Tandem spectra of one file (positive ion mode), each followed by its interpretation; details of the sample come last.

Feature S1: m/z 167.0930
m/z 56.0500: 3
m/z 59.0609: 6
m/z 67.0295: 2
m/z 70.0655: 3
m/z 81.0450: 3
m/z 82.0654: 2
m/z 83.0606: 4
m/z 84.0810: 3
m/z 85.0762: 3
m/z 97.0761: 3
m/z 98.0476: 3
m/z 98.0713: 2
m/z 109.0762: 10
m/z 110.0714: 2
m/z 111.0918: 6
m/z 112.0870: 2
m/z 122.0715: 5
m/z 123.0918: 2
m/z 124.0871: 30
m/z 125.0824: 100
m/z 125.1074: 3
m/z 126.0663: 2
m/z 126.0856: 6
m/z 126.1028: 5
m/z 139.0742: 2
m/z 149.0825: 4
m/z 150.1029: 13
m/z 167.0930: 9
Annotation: Composition C7H11N4O+; not identified further. Class: Organonitrogen compounds. (p = 0.98). Retention 7.4 min.
Peak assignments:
  167.0930: precursor
  125.0824: C5H9N4+ (loss of C2H2O)
  124.0871: C6H10N3+ (loss of HNCO)
  122.0715: C6H8N3+ (loss of CH3NO)
  111.0918: C6H11N2+ (loss of CN2O)
  109.0762: C6H9N2+ (loss of CH2N2O)
  83.0606: C4H7N2+ (loss of C3H4N2O)
  59.0609: C2H7N2+

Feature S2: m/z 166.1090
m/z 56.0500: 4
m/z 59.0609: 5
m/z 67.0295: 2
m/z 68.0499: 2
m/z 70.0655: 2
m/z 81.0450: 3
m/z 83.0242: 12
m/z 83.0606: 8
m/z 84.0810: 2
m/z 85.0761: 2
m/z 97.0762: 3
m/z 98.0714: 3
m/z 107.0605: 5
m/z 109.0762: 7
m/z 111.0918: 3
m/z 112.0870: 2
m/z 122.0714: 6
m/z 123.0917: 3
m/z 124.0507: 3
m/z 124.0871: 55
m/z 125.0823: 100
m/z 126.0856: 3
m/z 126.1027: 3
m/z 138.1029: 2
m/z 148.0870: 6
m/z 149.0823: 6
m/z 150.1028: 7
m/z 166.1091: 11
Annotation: Composition C7H12N5+; not identified further. (p = 1.00). Retention 7.5 min.
Peak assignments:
  166.1091: precursor
  149.0823: C7H9N4+ (loss of NH3)
  125.0823: C5H9N4+ (loss of C2H3N)
  124.0871: C6H10N3+ (loss of CH2N2)
  122.0714: C6H8N3+ (loss of CH4N2)
  109.0762: C6H9N2+ (loss of CH3N3)
  107.0605: C6H7N2+ (loss of CH5N3)
  83.0606: C4H7N2+ (loss of C3H5N3)
  59.0609: C2H7N2+

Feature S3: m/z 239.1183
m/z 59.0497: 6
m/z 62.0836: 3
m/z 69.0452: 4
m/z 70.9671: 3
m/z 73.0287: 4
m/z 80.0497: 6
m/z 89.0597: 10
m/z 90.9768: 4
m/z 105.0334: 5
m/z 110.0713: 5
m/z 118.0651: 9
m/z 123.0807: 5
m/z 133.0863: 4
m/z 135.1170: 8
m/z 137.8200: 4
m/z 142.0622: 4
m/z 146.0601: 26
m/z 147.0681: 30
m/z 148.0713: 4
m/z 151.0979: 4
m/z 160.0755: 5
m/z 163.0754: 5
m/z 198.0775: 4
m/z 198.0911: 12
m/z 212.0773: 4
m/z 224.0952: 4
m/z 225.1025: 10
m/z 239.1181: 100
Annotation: Composition C15H15N2O+; not identified further. (p = 0.93). Retention 7.5 min.
Peak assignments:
  239.1181: precursor
  225.1025: C14H13N2O+ (loss of CH2)
  224.0952: C14H12N2O+•
  198.0911: C13H12NO+ (loss of C2H3N)
  160.0755: C10H10NO+ (loss of C5H5N)
  147.0681: C9H9NO+•
  146.0601: C9H8NO+ (loss of C6H7N)
  123.0807: C8H11O+
  118.0651: C8H8N+
  105.0334: C7H5O+
  80.0497: C5H6N+
  69.0452: C3H5N2+
  59.0497: C3H7O+

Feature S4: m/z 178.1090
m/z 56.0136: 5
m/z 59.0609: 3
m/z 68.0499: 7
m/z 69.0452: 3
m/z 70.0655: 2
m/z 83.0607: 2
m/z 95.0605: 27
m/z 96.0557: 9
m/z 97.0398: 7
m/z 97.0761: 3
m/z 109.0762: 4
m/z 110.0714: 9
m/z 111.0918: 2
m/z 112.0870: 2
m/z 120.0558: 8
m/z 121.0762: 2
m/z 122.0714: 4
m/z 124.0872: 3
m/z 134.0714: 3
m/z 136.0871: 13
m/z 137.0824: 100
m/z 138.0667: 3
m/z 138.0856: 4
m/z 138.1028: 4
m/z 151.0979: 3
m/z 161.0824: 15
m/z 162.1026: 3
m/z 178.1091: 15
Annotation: Composition C8H12N5+; not identified further. (p = 1.00). Retention 7.5 min.
Peak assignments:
  178.1091: precursor
  161.0824: C8H9N4+ (loss of NH3)
  137.0824: C6H9N4+ (loss of C2H3N)
  136.0871: C7H10N3+ (loss of CH2N2)
  120.0558: C6H6N3+ (loss of C2H6N2)
  110.0714: C5H8N3+ (loss of C3H4N2)
  96.0557: C4H6N3+ (loss of C4H6N2)
  95.0605: C5H7N2+ (loss of C3H5N3)
  68.0499: C4H6N+

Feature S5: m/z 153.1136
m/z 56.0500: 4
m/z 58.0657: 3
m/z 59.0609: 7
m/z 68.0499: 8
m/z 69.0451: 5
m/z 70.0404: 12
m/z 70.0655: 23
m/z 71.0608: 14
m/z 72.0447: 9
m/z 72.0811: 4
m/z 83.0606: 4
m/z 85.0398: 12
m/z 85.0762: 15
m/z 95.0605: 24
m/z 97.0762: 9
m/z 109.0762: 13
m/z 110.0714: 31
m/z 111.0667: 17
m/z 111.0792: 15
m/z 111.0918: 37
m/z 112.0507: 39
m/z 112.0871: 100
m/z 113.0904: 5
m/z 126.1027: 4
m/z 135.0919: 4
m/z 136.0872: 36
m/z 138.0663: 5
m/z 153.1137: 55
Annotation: Composition C7H13N4+; not identified further. (p = 0.99). Retention 7.5 min.
Peak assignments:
  153.1137: precursor
  136.0872: C7H10N3+ (loss of NH3)
  112.0871: C5H10N3+ (loss of C2H3N)
  111.0918: C6H11N2+ (loss of CH2N2)
  111.0667: C4H7N4+ (loss of C3H6)
  110.0714: C5H8N3+ (loss of C2H5N)
  109.0762: C6H9N2+ (loss of CH4N2)
  97.0762: C5H9N2+ (loss of C2H4N2)
  95.0605: C5H7N2+ (loss of C2H6N2)
  85.0762: C4H9N2+ (loss of C3H4N2)
  83.0606: C4H7N2+ (loss of C3H6N2)
  72.0811: C4H10N+ (loss of C3H3N3)
  71.0608: C3H7N2+ (loss of C4H6N2)
  70.0655: C4H8N+ (loss of C3H5N3)
  69.0451: C3H5N2+ (loss of C4H8N2)
  68.0499: C4H6N+ (loss of C3H7N3)
  59.0609: C2H7N2+ (loss of C5H6N2)

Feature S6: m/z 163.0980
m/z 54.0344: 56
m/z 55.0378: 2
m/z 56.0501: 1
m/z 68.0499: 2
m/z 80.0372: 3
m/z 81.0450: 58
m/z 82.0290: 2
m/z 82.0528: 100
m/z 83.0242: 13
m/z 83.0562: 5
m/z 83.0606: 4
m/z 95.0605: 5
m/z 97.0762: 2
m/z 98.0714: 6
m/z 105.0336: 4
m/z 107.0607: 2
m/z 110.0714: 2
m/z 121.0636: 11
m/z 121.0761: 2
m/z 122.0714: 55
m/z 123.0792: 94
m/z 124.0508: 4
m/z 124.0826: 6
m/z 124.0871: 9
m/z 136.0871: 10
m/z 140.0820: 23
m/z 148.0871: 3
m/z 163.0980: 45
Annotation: Composition C8H11N4+; not identified further. (p = 1.00). Retention 7.5 min.
Peak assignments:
  163.0980: precursor
  136.0871: C7H10N3+ (loss of HCN)
  124.0871: C6H10N3+ (loss of C2HN)
  123.0792: C6H9N3+•
  122.0714: C6H8N3+ (loss of C2H3N)
  121.0636: C6H7N3+•
  98.0714: C4H8N3+ (loss of C4H3N)
  95.0605: C5H7N2+ (loss of C3H4N2)
  81.0450: C4H5N2+ (loss of C4H6N2)
  54.0344: C3H4N+

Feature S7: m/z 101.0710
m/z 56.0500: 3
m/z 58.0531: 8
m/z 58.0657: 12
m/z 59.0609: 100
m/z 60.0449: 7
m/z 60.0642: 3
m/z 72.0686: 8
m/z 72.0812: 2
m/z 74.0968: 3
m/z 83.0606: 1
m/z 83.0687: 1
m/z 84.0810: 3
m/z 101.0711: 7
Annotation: Ion C4H9N2O+, likely [M+H]+ of C4H8N2O; structure open. (p = 0.82). Retention 7.5 min.
Peak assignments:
  101.0711: precursor
  60.0449: C2H6NO+ (loss of C2H3N)
  59.0609: C2H7N2+ (loss of C2H2O)
  58.0657: C3H8N+ (loss of HNCO)

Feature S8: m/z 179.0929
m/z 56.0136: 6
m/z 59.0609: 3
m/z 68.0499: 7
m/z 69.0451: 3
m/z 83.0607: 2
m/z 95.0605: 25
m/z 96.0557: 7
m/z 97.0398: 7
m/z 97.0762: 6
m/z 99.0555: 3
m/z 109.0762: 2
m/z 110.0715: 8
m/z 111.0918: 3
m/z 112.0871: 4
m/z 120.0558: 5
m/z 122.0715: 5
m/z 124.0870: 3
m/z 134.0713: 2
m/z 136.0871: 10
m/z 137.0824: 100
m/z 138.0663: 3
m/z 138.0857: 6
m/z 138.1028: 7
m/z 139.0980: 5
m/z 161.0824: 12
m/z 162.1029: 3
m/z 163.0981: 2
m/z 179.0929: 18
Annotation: Composition C8H11N4O+; not identified further. (p = 0.96). Retention 7.5 min.
Peak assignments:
  179.0929: precursor
  161.0824: C8H9N4+ (loss of H2O)
  137.0824: C6H9N4+ (loss of C2H2O)
  136.0871: C7H10N3+ (loss of HNCO)
  122.0715: C6H8N3+ (loss of C2H3NO)
  120.0558: C6H6N3+ (loss of C2H5NO)
  110.0715: C5H8N3+ (loss of C3H3NO)
  97.0762: C5H9N2+ (loss of C3H2N2O)
  97.0398: C4H5N2O+ (loss of C4H6N2)
  96.0557: C4H6N3+ (loss of C4H5NO)
  95.0605: C5H7N2+ (loss of C3H4N2O)
  68.0499: C4H6N+
  56.0136: C2H2NO+

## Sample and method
Instrument: Q Exactive
Run type: blank
Method: C18 positive mode DDA Q Exactive
Dataset: Maternal Infant Mouse Antibiotics
